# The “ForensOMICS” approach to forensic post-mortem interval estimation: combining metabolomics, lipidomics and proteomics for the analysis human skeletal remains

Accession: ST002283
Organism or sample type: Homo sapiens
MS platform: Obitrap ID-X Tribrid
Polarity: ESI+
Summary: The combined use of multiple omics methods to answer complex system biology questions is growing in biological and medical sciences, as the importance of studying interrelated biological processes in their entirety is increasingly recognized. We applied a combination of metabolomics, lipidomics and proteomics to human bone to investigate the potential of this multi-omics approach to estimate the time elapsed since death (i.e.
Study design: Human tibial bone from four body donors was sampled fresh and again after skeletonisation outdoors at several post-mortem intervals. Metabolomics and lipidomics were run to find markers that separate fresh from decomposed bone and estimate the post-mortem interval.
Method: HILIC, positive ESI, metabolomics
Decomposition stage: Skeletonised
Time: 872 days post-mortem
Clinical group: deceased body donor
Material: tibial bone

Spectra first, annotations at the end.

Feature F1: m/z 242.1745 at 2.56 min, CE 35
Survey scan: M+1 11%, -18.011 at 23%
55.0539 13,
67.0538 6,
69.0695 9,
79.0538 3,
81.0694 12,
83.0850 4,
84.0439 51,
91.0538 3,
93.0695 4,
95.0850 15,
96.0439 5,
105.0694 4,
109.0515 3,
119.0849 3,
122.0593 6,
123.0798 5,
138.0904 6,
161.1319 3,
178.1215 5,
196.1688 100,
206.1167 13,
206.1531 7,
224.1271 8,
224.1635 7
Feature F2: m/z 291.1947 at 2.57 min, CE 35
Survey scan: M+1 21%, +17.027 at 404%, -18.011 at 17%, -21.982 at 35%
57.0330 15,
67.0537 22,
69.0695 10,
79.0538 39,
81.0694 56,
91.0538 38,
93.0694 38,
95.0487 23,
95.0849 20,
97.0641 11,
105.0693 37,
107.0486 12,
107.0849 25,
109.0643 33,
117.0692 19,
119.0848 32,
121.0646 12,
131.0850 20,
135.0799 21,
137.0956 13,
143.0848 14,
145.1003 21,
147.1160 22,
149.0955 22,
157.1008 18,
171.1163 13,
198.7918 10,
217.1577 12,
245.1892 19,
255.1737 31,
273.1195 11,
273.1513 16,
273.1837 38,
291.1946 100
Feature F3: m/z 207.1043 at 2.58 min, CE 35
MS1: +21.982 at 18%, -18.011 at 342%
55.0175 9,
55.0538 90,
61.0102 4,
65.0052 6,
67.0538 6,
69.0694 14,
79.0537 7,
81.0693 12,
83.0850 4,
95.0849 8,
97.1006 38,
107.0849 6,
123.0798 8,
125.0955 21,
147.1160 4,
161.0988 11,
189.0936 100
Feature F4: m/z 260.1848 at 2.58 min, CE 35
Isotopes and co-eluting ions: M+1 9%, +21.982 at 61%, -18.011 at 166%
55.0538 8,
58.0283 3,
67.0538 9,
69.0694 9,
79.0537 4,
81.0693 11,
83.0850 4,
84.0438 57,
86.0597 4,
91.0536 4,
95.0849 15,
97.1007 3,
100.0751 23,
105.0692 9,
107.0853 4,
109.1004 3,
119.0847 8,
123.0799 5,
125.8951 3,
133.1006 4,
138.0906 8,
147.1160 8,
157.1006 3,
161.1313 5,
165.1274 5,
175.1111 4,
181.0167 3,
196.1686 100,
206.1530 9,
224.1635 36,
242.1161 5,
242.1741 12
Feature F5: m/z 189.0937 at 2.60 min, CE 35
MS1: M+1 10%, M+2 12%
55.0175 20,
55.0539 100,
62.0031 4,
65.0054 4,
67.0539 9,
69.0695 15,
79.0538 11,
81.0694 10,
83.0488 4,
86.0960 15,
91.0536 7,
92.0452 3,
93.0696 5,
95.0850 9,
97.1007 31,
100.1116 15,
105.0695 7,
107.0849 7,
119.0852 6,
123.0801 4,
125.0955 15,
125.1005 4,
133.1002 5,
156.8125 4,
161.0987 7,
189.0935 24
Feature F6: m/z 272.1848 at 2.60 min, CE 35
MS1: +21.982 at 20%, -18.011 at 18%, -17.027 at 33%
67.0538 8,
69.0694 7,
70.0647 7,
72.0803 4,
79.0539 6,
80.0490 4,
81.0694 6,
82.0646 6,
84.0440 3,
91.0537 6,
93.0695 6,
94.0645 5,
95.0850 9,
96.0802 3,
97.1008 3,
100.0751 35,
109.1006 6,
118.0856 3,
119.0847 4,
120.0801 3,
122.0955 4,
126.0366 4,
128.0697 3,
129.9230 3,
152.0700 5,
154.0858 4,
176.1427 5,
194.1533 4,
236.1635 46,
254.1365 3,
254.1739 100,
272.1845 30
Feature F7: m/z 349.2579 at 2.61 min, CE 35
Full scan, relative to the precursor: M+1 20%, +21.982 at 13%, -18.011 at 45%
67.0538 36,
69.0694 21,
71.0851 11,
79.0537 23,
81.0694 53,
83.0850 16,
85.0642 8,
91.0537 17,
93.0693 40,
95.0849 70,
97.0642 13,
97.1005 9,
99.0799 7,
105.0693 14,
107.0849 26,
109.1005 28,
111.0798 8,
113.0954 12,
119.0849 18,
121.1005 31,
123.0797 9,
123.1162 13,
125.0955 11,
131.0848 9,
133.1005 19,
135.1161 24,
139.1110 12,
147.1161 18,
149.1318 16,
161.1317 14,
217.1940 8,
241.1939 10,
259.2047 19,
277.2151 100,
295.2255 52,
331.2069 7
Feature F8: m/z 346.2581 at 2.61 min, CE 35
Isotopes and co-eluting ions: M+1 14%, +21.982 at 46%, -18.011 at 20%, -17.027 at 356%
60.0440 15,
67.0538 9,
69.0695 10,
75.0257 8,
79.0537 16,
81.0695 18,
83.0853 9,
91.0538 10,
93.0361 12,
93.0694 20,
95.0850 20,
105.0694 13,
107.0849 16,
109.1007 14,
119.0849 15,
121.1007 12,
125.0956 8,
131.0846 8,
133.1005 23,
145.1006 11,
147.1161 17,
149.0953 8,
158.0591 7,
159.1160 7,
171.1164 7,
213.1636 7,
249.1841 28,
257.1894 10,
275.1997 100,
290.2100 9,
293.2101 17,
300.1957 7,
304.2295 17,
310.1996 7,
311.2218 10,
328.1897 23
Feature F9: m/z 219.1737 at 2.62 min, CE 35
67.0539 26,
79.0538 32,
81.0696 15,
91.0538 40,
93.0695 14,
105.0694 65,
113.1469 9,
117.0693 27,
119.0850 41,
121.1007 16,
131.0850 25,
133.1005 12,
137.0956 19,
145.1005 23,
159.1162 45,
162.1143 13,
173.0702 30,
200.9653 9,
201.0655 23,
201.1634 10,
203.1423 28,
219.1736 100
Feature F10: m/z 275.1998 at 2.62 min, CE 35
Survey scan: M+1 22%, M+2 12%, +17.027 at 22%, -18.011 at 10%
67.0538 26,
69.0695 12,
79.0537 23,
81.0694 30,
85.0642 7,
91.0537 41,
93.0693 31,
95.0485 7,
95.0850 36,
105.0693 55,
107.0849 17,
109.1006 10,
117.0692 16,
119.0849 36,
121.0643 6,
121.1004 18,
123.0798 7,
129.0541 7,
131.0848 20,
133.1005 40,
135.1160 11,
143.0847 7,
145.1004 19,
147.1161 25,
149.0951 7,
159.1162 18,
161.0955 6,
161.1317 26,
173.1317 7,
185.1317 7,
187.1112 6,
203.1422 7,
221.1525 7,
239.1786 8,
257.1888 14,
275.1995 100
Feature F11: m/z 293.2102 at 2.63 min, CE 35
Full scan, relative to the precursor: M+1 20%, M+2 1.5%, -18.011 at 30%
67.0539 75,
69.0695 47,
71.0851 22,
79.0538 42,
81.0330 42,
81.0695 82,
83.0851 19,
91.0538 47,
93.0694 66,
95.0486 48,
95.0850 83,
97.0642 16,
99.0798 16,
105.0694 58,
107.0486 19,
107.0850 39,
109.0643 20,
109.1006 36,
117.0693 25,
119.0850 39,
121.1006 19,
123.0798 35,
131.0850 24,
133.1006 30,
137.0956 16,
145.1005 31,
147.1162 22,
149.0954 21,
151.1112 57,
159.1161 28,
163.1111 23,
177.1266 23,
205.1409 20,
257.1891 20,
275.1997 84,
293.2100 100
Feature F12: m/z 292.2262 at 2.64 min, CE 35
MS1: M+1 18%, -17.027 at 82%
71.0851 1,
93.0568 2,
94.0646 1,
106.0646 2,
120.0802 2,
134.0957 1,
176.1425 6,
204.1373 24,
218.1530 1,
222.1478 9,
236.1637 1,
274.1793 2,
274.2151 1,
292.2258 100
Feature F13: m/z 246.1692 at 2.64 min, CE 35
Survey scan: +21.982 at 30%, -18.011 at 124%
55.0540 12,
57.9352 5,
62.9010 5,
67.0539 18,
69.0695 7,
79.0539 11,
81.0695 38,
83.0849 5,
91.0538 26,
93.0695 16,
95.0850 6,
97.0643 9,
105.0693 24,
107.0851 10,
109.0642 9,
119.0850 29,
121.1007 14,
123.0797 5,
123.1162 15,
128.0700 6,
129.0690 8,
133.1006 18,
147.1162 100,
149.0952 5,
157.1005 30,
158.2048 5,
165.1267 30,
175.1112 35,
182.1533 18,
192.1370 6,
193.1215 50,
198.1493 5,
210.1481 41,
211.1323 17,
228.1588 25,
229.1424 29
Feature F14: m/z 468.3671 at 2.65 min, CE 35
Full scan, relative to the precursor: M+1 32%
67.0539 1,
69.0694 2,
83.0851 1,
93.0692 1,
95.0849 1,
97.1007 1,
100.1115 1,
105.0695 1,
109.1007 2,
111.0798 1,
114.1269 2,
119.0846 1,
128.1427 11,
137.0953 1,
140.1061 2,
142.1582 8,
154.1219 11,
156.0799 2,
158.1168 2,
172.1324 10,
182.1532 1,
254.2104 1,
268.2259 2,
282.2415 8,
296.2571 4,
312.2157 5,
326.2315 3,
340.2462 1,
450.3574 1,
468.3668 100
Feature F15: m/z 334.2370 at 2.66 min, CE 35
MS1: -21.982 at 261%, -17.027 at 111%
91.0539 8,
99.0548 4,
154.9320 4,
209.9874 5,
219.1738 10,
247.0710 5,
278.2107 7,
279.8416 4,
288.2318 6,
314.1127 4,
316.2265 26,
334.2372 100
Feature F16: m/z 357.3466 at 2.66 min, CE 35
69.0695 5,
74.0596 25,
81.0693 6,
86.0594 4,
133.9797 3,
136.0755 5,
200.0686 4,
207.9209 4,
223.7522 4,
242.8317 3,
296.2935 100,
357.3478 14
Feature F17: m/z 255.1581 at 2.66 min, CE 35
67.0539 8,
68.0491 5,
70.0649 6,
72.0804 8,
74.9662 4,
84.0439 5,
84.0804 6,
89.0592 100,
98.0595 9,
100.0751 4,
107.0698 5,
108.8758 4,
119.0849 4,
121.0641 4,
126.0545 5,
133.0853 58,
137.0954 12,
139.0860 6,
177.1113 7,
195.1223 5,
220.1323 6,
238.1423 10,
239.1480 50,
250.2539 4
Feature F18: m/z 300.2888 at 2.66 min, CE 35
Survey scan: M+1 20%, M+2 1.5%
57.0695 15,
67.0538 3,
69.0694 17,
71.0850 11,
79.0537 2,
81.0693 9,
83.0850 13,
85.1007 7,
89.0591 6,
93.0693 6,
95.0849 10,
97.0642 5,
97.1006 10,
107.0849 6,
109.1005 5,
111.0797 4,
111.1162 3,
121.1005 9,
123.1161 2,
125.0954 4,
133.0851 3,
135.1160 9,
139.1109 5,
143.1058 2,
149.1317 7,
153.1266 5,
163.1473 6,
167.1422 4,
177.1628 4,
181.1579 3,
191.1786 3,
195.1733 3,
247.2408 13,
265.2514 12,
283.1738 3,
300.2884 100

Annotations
F1 (242.1745): The ion is C13H24NO3+.
Peaks:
- 55.0539 = C4H7+
- 67.0538 = C5H7+
- 69.0695 = C5H9+
- 81.0694 = C6H9+
- 84.0439 = C4H6NO+
- 95.0850 = C7H11+
- 96.0439 = C5H6NO+
- 122.0593 = C7H8NO+
- 123.0798 = C8H11O+
- 138.0904 = C8H12NO+
- 178.1215 = C11H16NO+ (loss of C2H8O2)
- 196.1688 = C12H22NO+ (loss of CH2O2)
- 206.1531 = C13H20NO+ (loss of 2 H2O)
- 224.1635 = C13H22NO2+ (loss of H2O)
F2 (291.1947): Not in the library, but it fragments like 8-[3-oxo-2-[(E)-pent-2-enyl]cyclopenten-1-yl]octanoic acid (CCC=CCC1=C(CCCCCCCC(=O)O)CCC1=O) offset by -2.0157 = -H2. Formula C18H26O3, [M+H]+. Reads as two fewer hydrogens (one more ring or double bond). The formula is firmer than the structure.
Peaks:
- 79.0538 = C6H7+
- 81.0694 = C6H9+
- 91.0538 = C7H7+
- 93.0694 = C7H9+
- 95.0487 = C6H7O+
- 95.0849 = C7H11+
- 97.0641 = C6H9O+
- 105.0693 = C8H9+
- 107.0486 = C7H7O+
- 107.0849 = C8H11+
- 109.0643 = C7H9O+
- 117.0692 = C9H9+
- 119.0848 = C9H11+
- 121.0646 = C8H9O+
- 131.0850 = C10H11+
- 135.0799 = C9H11O+
- 137.0956 = C9H13O+
- 143.0848 = C11H11+
- 145.1003 = C11H13+
- 147.1160 = C11H15+
- 149.0955 = C10H13O+
- 157.1008 = C12H13+
- 171.1163 = C13H15+
- 245.1892 = C17H25O+ (loss of CH2O2)
- 255.1737 = C18H23O+ (loss of 2 H2O)
- 273.1837 = C18H25O2+ (loss of H2O)
- 291.1946 = precursor
F3 (207.1043): Ion C9H19O3S+, likely [M+H]+ of C9H18O3S; structure open.
Peaks:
- 55.0175 = C3H3O+
- 55.0538 = C4H7+
- 65.0052 = CH5OS+
- 67.0538 = C5H7+
- 69.0694 = C5H9+
- 79.0537 = C6H7+
- 81.0693 = C6H9+
- 95.0849 = C7H11+
- 97.1006 = C7H13+
- 107.0849 = C8H11+
- 123.0798 = C8H11O+ (loss of CH8O2S)
- 125.0955 = C8H13O+ (loss of CH6O2S)
- 161.0988 = C8H17OS+ (loss of CH2O2)
- 189.0936 = C9H17O2S+ (loss of H2O)
Possible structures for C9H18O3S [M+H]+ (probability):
- C[S+]([O-])CCCCCCCC(=O)O (in silico), p=0.19
- not listed, p=0.81
F4 (260.1848): The ion is C13H26NO4+.
Peaks:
- 55.0538 = C4H7+
- 67.0538 = C5H7+
- 69.0694 = C5H9+
- 81.0693 = C6H9+
- 84.0438 = C4H6NO+
- 91.0536 = C7H7+
- 95.0849 = C7H11+
- 100.0751 = C5H10NO+
- 105.0692 = C8H9+
- 107.0853 = C8H11+
- 119.0847 = C9H11+
- 123.0799 = C8H11O+
- 138.0906 = C8H12NO+
- 147.1160 = C11H15+
- 161.1313 = C12H17+ (loss of CH9NO4)
- 165.1274 = C11H17O+ (loss of C2H9NO3)
- 196.1686 = C12H22NO+ (loss of CH2O2 + H2O)
- 206.1530 = C13H20NO+ (loss of 3 H2O)
- 224.1635 = C13H22NO2+ (loss of 2 H2O)
- 242.1741 = C13H24NO3+ (loss of H2O)
F5 (189.0937): Formula only (level 4): ion C9H17O2S+; adduct uncertain. Possibly an in-source product of F3.
Peaks:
- 55.0175 = C3H3O+
- 55.0539 = C4H7+
- 67.0539 = C5H7+
- 69.0695 = C5H9+
- 79.0538 = C6H7+
- 81.0694 = C6H9+
- 91.0536 = C7H7+ (loss of C2H10O2S)
- 93.0696 = C7H9+ (loss of C2H8O2S)
- 95.0850 = C7H11+ (loss of C2H6O2S)
- 97.1007 = C7H13+ (loss of C2H4O2S)
- 105.0695 = C8H9+ (loss of CH8O2S)
- 107.0849 = C8H11+ (loss of CH6O2S)
- 119.0852 = C9H11+ (loss of H6O2S)
- 123.0801 = C8H11O+ (loss of CH6OS)
- 125.0955 = C8H13O+ (loss of CH4OS)
- 161.0987 = C8H17OS+ (loss of CO)
- 189.0935 = precursor
F6 (272.1848): Ion C14H26NO4+, likely [M+H]+ of C14H25NO4; structure open. Confidence 0.93.
Peaks:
- 67.0538 = C5H7+
- 69.0694 = C5H9+
- 70.0647 = C4H8N+
- 72.0803 = C4H10N+
- 79.0539 = C6H7+
- 80.0490 = C5H6N+
- 81.0694 = C6H9+
- 82.0646 = C5H8N+
- 91.0537 = C7H7+
- 93.0695 = C7H9+
- 94.0645 = C6H8N+
- 95.0850 = C7H11+
- 100.0751 = C5H10NO+
- 109.1006 = C8H13+
- 176.1427 = C12H18N+ (loss of C2H8O4)
- 236.1635 = C14H22NO2+ (loss of 2 H2O)
- 254.1739 = C14H24NO3+ (loss of H2O)
- 272.1845 = precursor
F7 (349.2579): Ion C18H37O6+, likely [M+H]+ of C18H36O6; structure open. Class: Fatty Acyls. Confidence 0.98.
Peaks:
- 67.0538 = C5H7+
- 69.0694 = C5H9+
- 71.0851 = C5H11+
- 79.0537 = C6H7+
- 81.0694 = C6H9+
- 83.0850 = C6H11+
- 85.0642 = C5H9O+
- 91.0537 = C7H7+
- 93.0693 = C7H9+
- 95.0849 = C7H11+
- 97.0642 = C6H9O+
- 97.1005 = C7H13+
- 99.0799 = C6H11O+
- 105.0693 = C8H9+
- 107.0849 = C8H11+
- 109.1005 = C8H13+
- 111.0798 = C7H11O+
- 113.0954 = C7H13O+
- 119.0849 = C9H11+
- 121.1005 = C9H13+
- 123.0797 = C8H11O+
- 123.1162 = C9H15+
- 125.0955 = C8H13O+
- 131.0848 = C10H11+
- 133.1005 = C10H13+
- 135.1161 = C10H15+
- 139.1110 = C9H15O+
- 147.1161 = C11H15+
- 149.1318 = C11H17+
- 161.1317 = C12H17+
- 217.1940 = C16H25+
- 259.2047 = C18H27O+ (loss of H10O5)
- 277.2151 = C18H29O2+ (loss of H8O4)
- 295.2255 = C18H31O3+ (loss of 3 H2O)
Possible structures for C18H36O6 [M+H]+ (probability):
- 9,10,12,13-Tetrahydroxyoctadecanoic acid, CCCCCC(O)C(O)CC(O)C(O)CCCCCCCC(=O)O, p=0.19
- O=C(O)CCCCCCCC(O)CCC(O)C(O)CCCCCO (in silico), p=0.05
- not listed, p=0.76
F8 (346.2581): Ion C18H36NO5+, likely [M+NH4]+ of C18H32O5; structure open. Class: Fatty Acyls.
Peaks:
- 67.0538 = C5H7+
- 69.0695 = C5H9+
- 79.0537 = C6H7+
- 81.0695 = C6H9+
- 83.0853 = C6H11+
- 91.0538 = C7H7+
- 93.0694 = C7H9+
- 95.0850 = C7H11+
- 105.0694 = C8H9+
- 107.0849 = C8H11+
- 109.1007 = C8H13+
- 119.0849 = C9H11+
- 121.1007 = C9H13+
- 125.0956 = C8H13O+
- 131.0846 = C10H11+
- 133.1005 = C10H13+
- 145.1006 = C11H13+
- 147.1161 = C11H15+
- 149.0953 = C10H13O+
- 159.1160 = C12H15+
- 171.1164 = C13H15+
- 213.1636 = C16H21+
- 249.1841 = C16H25O2+ (loss of C2H11NO3)
- 257.1894 = C18H25O+ (loss of H11NO4)
- 275.1997 = C18H27O2+ (loss of H9NO3)
- 293.2101 = C18H29O3+ (loss of 2 H2O + NH3)
Possible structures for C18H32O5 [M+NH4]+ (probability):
- 9-epi-9-F1t-PhytoP, CCC1C(O)CC(O)C1C=CC(O)CCCCCCCC(=O)O, p=0.12
- not listed, p=0.88
F9 (219.1737): The ion is C15H23O+.
Peaks:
- 67.0539 = C5H7+
- 79.0538 = C6H7+
- 81.0696 = C6H9+
- 91.0538 = C7H7+
- 93.0695 = C7H9+
- 105.0694 = C8H9+
- 117.0693 = C9H9+
- 119.0850 = C9H11+
- 121.1007 = C9H13+ (loss of C6H10O)
- 131.0850 = C10H11+ (loss of C5H12O)
- 133.1005 = C10H13+ (loss of C5H10O)
- 137.0956 = C9H13O+ (loss of C6H10)
- 145.1005 = C11H13+ (loss of C4H10O)
- 159.1162 = C12H15+ (loss of C3H8O)
- 201.1634 = C15H21+ (loss of H2O)
- 203.1423 = C14H19O+ (loss of CH4)
- 219.1736 = precursor
F10 (275.1998): The ion is C18H27O2+. Class: Fatty Acyls. May be an in-source fragment of F8.
Peaks:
- 67.0538 = C5H7+
- 69.0695 = C5H9+
- 79.0537 = C6H7+
- 81.0694 = C6H9+
- 85.0642 = C5H9O+
- 91.0537 = C7H7+
- 93.0693 = C7H9+
- 95.0485 = C6H7O+
- 95.0850 = C7H11+
- 105.0693 = C8H9+
- 107.0849 = C8H11+
- 109.1006 = C8H13+
- 117.0692 = C9H9+
- 119.0849 = C9H11+
- 121.0643 = C8H9O+
- 121.1004 = C9H13+
- 123.0798 = C8H11O+
- 131.0848 = C10H11+
- 133.1005 = C10H13+
- 135.1160 = C10H15+
- 143.0847 = C11H11+
- 145.1004 = C11H13+
- 147.1161 = C11H15+
- 149.0951 = C10H13O+
- 159.1162 = C12H15+
- 161.0955 = C11H13O+
- 161.1317 = C12H17+
- 173.1317 = C13H17+
- 185.1317 = C14H17+ (loss of C4H10O2)
- 187.1112 = C13H15O+ (loss of C5H12O)
- 203.1422 = C14H19O+ (loss of C4H8O)
- 221.1525 = C14H21O2+ (loss of C4H6)
- 239.1786 = C18H23+ (loss of 2 H2O)
- 257.1888 = C18H25O+ (loss of H2O)
- 275.1995 = precursor
F11 (293.2102): The ion is C18H29O3+. Class: Fatty Acyls. Confidence 1.00.
Peaks:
- 67.0539 = C5H7+
- 69.0695 = C5H9+
- 71.0851 = C5H11+
- 79.0538 = C6H7+
- 81.0330 = C5H5O+
- 81.0695 = C6H9+
- 83.0851 = C6H11+
- 91.0538 = C7H7+
- 93.0694 = C7H9+
- 95.0486 = C6H7O+
- 95.0850 = C7H11+
- 97.0642 = C6H9O+
- 99.0798 = C6H11O+
- 105.0694 = C8H9+
- 107.0486 = C7H7O+
- 107.0850 = C8H11+
- 109.0643 = C7H9O+
- 109.1006 = C8H13+
- 117.0693 = C9H9+
- 119.0850 = C9H11+
- 121.1006 = C9H13+
- 123.0798 = C8H11O+
- 131.0850 = C10H11+
- 133.1006 = C10H13+
- 137.0956 = C9H13O+
- 145.1005 = C11H13+
- 147.1162 = C11H15+
- 149.0954 = C10H13O+
- 151.1112 = C10H15O+
- 159.1161 = C12H15+
- 163.1111 = C11H15O+
- 177.1266 = C12H17O+
- 257.1891 = C18H25O+ (loss of 2 H2O)
- 275.1997 = C18H27O2+ (loss of H2O)
- 293.2100 = precursor
F12 (292.2262): The ion is C18H30NO2+. Confidence 0.99.
Peaks:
- 106.0646 = C7H8N+
- 120.0802 = C8H10N+
- 134.0957 = C9H12N+
- 176.1425 = C12H18N+
- 204.1373 = C13H18NO+ (loss of C5H12O)
- 218.1530 = C14H20NO+ (loss of C4H10O)
- 222.1478 = C13H20NO2+ (loss of C5H10)
- 236.1637 = C14H22NO2+ (loss of C4H8)
- 292.2258 = precursor
F13 (246.1692): The ion is C12H24NO4+. Class: Fatty Acyls. Confidence 1.00.
Peaks:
- 55.0540 = C4H7+
- 67.0539 = C5H7+
- 69.0695 = C5H9+
- 79.0539 = C6H7+
- 81.0695 = C6H9+
- 83.0849 = C6H11+
- 91.0538 = C7H7+
- 93.0695 = C7H9+
- 95.0850 = C7H11+
- 97.0643 = C6H9O+
- 105.0693 = C8H9+
- 107.0851 = C8H11+
- 109.0642 = C7H9O+
- 119.0850 = C9H11+
- 121.1007 = C9H13+
- 123.0797 = C8H11O+
- 123.1162 = C9H15+
- 128.0700 = C6H10NO2+
- 129.0690 = C10H9+
- 133.1006 = C10H13+
- 147.1162 = C11H15+ (loss of CH9NO4)
- 149.0952 = C10H13O+ (loss of C2H11NO3)
- 157.1005 = C12H13+ (loss of H11NO4)
- 165.1267 = C11H17O+ (loss of CH7NO3)
- 175.1112 = C12H15O+ (loss of H9NO3)
- 182.1533 = C11H20NO+ (loss of CH2O2 + H2O)
- 192.1370 = C12H18NO+ (loss of 3 H2O)
- 193.1215 = C12H17O2+ (loss of 2 H2O + NH3)
- 210.1481 = C12H20NO2+ (loss of 2 H2O)
- 211.1323 = C12H19O3+ (loss of H2O + NH3)
- 228.1588 = C12H22NO3+ (loss of H2O)
- 229.1424 = C12H21O4+ (loss of NH3)
F14 (468.3671): Tentative composition C27H50NO5+. Confidence 0.81.
Peaks:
- 67.0539 = C5H7+
- 69.0694 = C5H9+
- 83.0851 = C6H11+
- 93.0692 = C7H9+
- 95.0849 = C7H11+
- 97.1007 = C7H13+
- 100.1115 = C6H14N+
- 105.0695 = C8H9+
- 109.1007 = C8H13+
- 111.0798 = C7H11O+
- 114.1269 = C7H16N+
- 119.0846 = C9H11+
- 128.1427 = C8H18N+
- 137.0953 = C9H13O+
- 140.1061 = C8H14NO+
- 142.1582 = C9H20N+
- 154.1219 = C9H16NO+
- 156.0799 = C11H10N+
- 158.1168 = C8H16NO2+
- 172.1324 = C9H18NO2+
- 182.1532 = C11H20NO+
- 254.2104 = C15H28NO2+
- 268.2259 = C16H30NO2+
- 282.2415 = C17H32NO2+
- 296.2571 = C18H34NO2+
- 312.2157 = C17H30NO4+
- 326.2315 = C18H32NO4+
- 340.2462 = C19H34NO4+
- 468.3668 = precursor
F15 (334.2370): The ion is C20H32NO3+.
Peaks:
- 91.0539 = C7H7+
- 219.1738 = C15H23O+
- 278.2107 = C17H28NO2+ (loss of C3H4O)
- 288.2318 = C19H30NO+ (loss of CH2O2)
- 316.2265 = C20H30NO2+ (loss of H2O)
- 334.2372 = precursor
Possible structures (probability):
- CC12CCC3C(CCC4C(C)(C(=O)O)CCCC34C)(CC1=NO)C2 as [M+H]+, p=0.14
- Gibberellin A12 aldehyde, C=C1CC23CC1CCC2C1(C)CCCC(C)(C(=O)O)C1C3C=O as [M+NH4]+, p=0.04
- 12-hydroxy-kaura-9(11),16-dien-18-oic acid, C=C1CC23CCC4C(C)(C(=O)O)CCCC4(C)C2=CC(O)C1C3 as [M+NH4]+, p=0.03
- not listed, p=0.79
F16 (357.3466): Ion C21H45N2O2+, likely [M+H]+ of C21H44N2O2; structure open. Confidence 0.90.
Peaks:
- 69.0695 = C5H9+
- 74.0596 = C3H8NO+
- 81.0693 = C6H9+
- 296.2935 = C19H38NO+ (loss of C2H7NO)
- 357.3478 = precursor
Possible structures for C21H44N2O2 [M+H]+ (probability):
- 3-(hexadecanoylamino)-N,N-dimethylpropan-1-amine oxide, CCCCCCCCCCCCCCCC(=O)NCCC[N+](C)(C)[O-], p=0.25
- N-[3-(2-hydroxyethylamino)propyl]hexadecanamide, CCCCCCCCCCCCCCCC(=O)NCCCNCCO, p=0.06
- not listed, p=0.69
F17 (255.1581): The ion is C14H23O4+. Another ion of the same compound would help confirm this. Confidence 0.95.
Peaks:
- 67.0539 = C5H7+
- 107.0698 = C4H11O3+
- 119.0849 = C9H11+
- 137.0954 = C9H13O+
F18 (300.2888): The ion is C18H38NO2+. Confidence 1.00.
Peaks:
- 57.0695 = C4H9+
- 67.0538 = C5H7+
- 69.0694 = C5H9+
- 71.0850 = C5H11+
- 79.0537 = C6H7+
- 81.0693 = C6H9+
- 83.0850 = C6H11+
- 85.1007 = C6H13+
- 93.0693 = C7H9+
- 95.0849 = C7H11+
- 97.0642 = C6H9O+
- 97.1006 = C7H13+
- 107.0849 = C8H11+
- 109.1005 = C8H13+
- 111.0797 = C7H11O+
- 111.1162 = C8H15+
- 121.1005 = C9H13+
- 123.1161 = C9H15+
- 125.0954 = C8H13O+
- 135.1160 = C10H15+
- 139.1109 = C9H15O+
- 143.1058 = C8H15O2+
- 149.1317 = C11H17+
- 153.1266 = C10H17O+
- 163.1473 = C12H19+
- 247.2408 = C18H31+ (loss of 2 H2O + NH3)
- 265.2514 = C18H33O+ (loss of H2O + NH3)
- 300.2884 = precursor
